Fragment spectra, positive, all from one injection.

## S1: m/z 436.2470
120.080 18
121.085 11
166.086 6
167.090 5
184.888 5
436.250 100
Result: Not annotated. Elutes at 8.9 min.

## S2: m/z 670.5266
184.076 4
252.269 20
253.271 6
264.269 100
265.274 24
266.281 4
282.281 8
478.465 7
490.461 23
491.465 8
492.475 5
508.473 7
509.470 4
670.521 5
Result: Lipid: HexCer 18:1;O2/14:1 (C38H71NO8, [M+H]+). Double-bond positions are not determined. Elutes at 9.1 min.
Peak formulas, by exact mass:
- 252.269: C17H34N+
- 264.269: C18H34N+
- 490.461: C32H60NO2+
- 492.475: C32H62NO2+
- 508.473: C32H62NO3+
- 509.470: C36H61O+
- 670.521: precursor

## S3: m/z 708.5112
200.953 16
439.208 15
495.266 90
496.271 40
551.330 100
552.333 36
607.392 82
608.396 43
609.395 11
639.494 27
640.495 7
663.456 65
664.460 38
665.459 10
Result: No annotation. Elutes at 11.5 min.

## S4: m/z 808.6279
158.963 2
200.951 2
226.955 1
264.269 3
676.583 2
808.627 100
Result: Unassigned. Elutes at 11.7 min.

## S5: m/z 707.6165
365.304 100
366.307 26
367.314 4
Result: Composition C42H84NaO6+; not identified further. Elutes at 9.1 min.

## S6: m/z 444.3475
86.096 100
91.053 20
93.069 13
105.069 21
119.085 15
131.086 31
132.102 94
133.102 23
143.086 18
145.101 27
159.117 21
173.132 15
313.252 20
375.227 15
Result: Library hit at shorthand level: FA 22:5 amide of leucine | C28H45NO3 | [M+H]+. Elutes at 8.2 min.
Peak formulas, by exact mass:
- 86.096: C5H12N+
- 91.053: C7H7+
- 93.069: C7H9+
- 105.069: C8H9+
- 119.085: C9H11+
- 131.086: C10H11+
- 132.102: C6H14NO2+
- 143.086: C11H11+
- 145.101: C11H13+
- 159.117: C12H15+
- 173.132: C13H17+
- 313.252: C22H33O+

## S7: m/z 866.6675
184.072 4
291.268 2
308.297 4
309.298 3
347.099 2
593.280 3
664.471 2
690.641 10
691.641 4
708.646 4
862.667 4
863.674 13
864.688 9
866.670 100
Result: Not annotated. Elutes at 9.0 min.

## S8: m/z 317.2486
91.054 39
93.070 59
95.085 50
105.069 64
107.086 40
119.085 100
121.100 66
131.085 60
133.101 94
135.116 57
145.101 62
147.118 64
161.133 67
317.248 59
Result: Composition C21H33O2+; not identified further. Elutes at 8.6 min.
Peak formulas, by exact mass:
- 91.054: C7H7+
- 93.070: C7H9+
- 95.085: C7H11+
- 105.069: C8H9+
- 107.086: C8H11+
- 119.085: C9H11+
- 131.085: C10H11+
- 133.101: C10H13+
- 135.116: C10H15+
- 145.101: C11H13+
- 161.133: C12H17+
- 317.248: precursor

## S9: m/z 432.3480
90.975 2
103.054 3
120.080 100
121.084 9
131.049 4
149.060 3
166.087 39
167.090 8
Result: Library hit: CCCCCCCCCCCCCCCCCC(=O)NC(Cc1ccccc1)C(=O)O; C27H45NO3; [M+H]+. Chain isomers are possible. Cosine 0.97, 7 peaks. Elutes at 8.9 min.
Peak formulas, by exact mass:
- 103.054: C8H7+
- 120.080: C8H10N+
- 131.049: C9H7O+
- 149.060: C9H9O2+
- 166.087: C9H12NO2+

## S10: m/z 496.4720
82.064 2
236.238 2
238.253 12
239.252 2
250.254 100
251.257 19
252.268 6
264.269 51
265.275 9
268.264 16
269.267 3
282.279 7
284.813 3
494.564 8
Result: Fragments are those of a ceramide. Mass fits Cer 31:1;O2, C31H61NO3, as [M+H]+. Elutes at 10.0 min.
Peak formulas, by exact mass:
- 238.253: C16H32N+
- 250.254: C17H32N+
- 252.268: C17H34N+
- 264.269: C18H34N+
- 268.264: C17H34NO+
- 282.279: C18H36NO+

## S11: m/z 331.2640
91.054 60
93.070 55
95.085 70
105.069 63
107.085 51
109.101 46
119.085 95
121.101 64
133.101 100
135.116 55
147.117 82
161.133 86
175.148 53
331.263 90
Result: Composition C22H35O2+; not identified further. Elutes at 8.2 min.
Peak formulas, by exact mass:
- 91.054: C7H7+
- 93.070: C7H9+
- 95.085: C7H11+
- 105.069: C8H9+
- 107.085: C8H11+
- 109.101: C8H13+
- 119.085: C9H11+
- 121.101: C9H13+
- 133.101: C10H13+
- 135.116: C10H15+
- 147.117: C11H15+
- 161.133: C12H17+
- 175.148: C13H19+
- 331.263: precursor

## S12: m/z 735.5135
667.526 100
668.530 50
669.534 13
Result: Unknown. Elutes at 12.0 min.

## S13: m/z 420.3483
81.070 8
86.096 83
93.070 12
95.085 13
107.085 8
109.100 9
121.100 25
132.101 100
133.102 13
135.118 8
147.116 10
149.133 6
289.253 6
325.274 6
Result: C26H46NO3+; most likely C26H45NO3 as [M+H]+. No structure assigned. Elutes at 8.3 min.
Peak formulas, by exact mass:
- 81.070: C6H9+
- 86.096: C5H12N+
- 93.070: C7H9+
- 95.085: C7H11+
- 107.085: C8H11+
- 109.100: C8H13+
- 121.100: C9H13+
- 132.101: C6H14NO2+
- 147.116: C11H15+
- 149.133: C11H17+
- 289.253: C20H33O+
- 325.274: C20H37O3+ (loss of C6H9N)

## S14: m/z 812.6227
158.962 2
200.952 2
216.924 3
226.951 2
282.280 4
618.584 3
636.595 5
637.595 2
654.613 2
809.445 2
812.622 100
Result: Unknown. Elutes at 10.7 min.

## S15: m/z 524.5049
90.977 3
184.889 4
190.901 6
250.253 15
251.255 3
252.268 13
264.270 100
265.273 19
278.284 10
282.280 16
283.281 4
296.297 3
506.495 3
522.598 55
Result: Fragments are those of a ceramide. Mass fits Cer 18:1;O2/15:0, C33H65NO3, as [M+H]+. Double-bond positions are not determined. Elutes at 10.7 min.
Peak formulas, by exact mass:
- 250.253: C17H32N+
- 252.268: C17H34N+
- 278.284: C19H36N+

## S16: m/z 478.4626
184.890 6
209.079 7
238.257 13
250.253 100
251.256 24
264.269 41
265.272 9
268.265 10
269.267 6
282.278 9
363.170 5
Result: Cer 31:1;O2, C31H61NO3, [M+H-H2O]+; ceramide by its class-specific fragments. Elutes at 10.0 min.
Peak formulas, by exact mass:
- 250.253: C17H32N+
- 264.269: C18H34N+
- 282.278: C18H36NO+

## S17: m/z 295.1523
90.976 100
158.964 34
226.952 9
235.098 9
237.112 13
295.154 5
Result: No annotation. Elutes at 11.7 min.

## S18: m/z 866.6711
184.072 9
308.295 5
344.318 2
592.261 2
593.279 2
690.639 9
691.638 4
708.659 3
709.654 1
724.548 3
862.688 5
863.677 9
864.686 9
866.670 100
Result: Unassigned. Elutes at 9.0 min.

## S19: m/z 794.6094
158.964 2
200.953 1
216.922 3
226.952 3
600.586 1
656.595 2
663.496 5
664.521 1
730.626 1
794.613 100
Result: Not annotated. Elutes at 11.2 min.

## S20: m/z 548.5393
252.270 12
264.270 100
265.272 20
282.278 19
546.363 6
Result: Cer 18:1;O2/18:0, C36H71NO3, [M+H-H2O]+; ceramide by its class-specific fragments. Elutes at 12.0 min.
Peak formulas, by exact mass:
- 282.278: C18H36NO+

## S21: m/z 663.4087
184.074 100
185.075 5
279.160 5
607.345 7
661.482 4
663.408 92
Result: Not annotated. Elutes at 9.3 min.

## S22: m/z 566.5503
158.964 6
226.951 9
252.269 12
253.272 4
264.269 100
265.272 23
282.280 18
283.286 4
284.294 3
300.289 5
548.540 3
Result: Fragments are those of a ceramide. Mass fits Cer 18:1;O2/18:0, C36H71NO3, as [M+H]+. Elutes at 12.0 min.
Peak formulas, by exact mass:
- 252.269: C17H34N+
- 264.269: C18H34N+
- 282.280: C18H36NO+
- 300.289: C18H38NO2+

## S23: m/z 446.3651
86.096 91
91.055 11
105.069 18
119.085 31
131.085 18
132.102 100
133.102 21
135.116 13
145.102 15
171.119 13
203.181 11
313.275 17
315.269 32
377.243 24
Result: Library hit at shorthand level: FA 22:4 amide of leucine | C28H47NO3 | [M+H]+. Double-bond position and branching are not determined. Elutes at 8.5 min.
Peak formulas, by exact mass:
- 86.096: C5H12N+
- 91.055: C7H7+
- 105.069: C8H9+
- 119.085: C9H11+
- 131.085: C10H11+
- 132.102: C6H14NO2+
- 133.102: C10H13+
- 145.102: C11H13+

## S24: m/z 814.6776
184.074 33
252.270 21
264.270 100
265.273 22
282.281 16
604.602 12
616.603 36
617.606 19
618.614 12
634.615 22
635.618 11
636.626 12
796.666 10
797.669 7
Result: Unassigned. Elutes at 9.4 min.

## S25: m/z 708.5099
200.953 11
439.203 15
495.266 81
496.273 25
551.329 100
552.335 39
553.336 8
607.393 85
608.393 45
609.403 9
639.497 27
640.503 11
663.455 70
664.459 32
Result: Not annotated. Elutes at 11.5 min.

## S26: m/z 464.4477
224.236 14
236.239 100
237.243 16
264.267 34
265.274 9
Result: ceramide; Cer 30:1;O2; C30H59NO3; [M+H-H2O]+. Only the total of carbons and double bonds is known. Elutes at 9.7 min.
Peak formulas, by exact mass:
- 264.267: C18H34N+

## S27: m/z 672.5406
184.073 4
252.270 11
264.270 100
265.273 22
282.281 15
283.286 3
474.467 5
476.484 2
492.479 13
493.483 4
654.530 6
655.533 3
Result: hexosylceramide; HexCer 18:1;O2/14:0; C38H73NO8; [M+H]+. Elutes at 9.3 min.
Peak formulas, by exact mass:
- 474.467: C32H60NO+
- 492.479: C32H62NO2+
- 654.530: C38H72NO7+ (loss of H2O)

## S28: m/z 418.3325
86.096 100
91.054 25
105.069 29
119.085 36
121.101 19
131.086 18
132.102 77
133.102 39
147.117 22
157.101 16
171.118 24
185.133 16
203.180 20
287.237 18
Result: C26H44NO3+; most likely C26H43NO3 as [M+H]+. No structure assigned. Elutes at 8.1 min.
Peak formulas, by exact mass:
- 86.096: C5H12N+
- 91.054: C7H7+
- 105.069: C8H9+
- 119.085: C9H11+
- 121.101: C9H13+
- 131.086: C10H11+
- 132.102: C6H14NO2+
- 147.117: C11H15+
- 157.101: C12H13+
- 185.133: C14H17+
- 287.237: C20H31O+

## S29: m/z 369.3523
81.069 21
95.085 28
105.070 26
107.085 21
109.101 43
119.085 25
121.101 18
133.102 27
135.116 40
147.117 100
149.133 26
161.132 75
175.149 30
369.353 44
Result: Composition C27H45+; not identified further. Elutes at 10.9 min.
Peak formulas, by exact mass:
- 81.069: C6H9+
- 95.085: C7H11+
- 105.070: C8H9+
- 107.085: C8H11+
- 109.101: C8H13+
- 119.085: C9H11+
- 121.101: C9H13+
- 133.102: C10H13+
- 135.116: C10H15+
- 147.117: C11H15+
- 149.133: C11H17+
- 161.132: C12H17+
- 369.353: precursor

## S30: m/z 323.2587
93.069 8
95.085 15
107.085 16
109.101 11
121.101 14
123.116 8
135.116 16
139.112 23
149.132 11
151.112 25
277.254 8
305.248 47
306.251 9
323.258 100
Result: C20H35O3+; most likely C20H34O3 as [M+H]+. No structure assigned. Elutes at 8.2 min.
Peak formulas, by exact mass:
- 93.069: C7H9+
- 95.085: C7H11+
- 107.085: C8H11+
- 109.101: C8H13+
- 121.101: C9H13+
- 123.116: C9H15+
- 135.116: C10H15+
- 139.112: C9H15O+
- 149.132: C11H17+
- 151.112: C10H15O+
- 305.248: C20H33O2+ (loss of H2O)
- 323.258: precursor
Chance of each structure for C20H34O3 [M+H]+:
- CCCc1oc(CCCCCCCCCCC(=O)O)c(C)c1C (47%)
- CC1=C(CCC(C)CCCC(C)CC(=O)O)C(C)(C)CCC1=O (4%)
- not listed (49%)

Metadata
Sample origin: Kyphosus hawaiiensis
Acquired on: maXis
Study design: Untargeted metabolomics of gut sections from Kyphosus fish fed monodiets of seaweeds (Sargassum, Gracilaria or a mixture) in captivity, compared with wild-caught fish. The design compares diets and gut sections.
Preparation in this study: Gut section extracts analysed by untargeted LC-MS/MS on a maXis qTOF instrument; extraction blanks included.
Sample: treatment: wild diet; setting: wild-caught; material: gut (foregut or midgut)
Project: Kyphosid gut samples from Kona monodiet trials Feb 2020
Tags: fish, seaweed, digestion, metabolomics
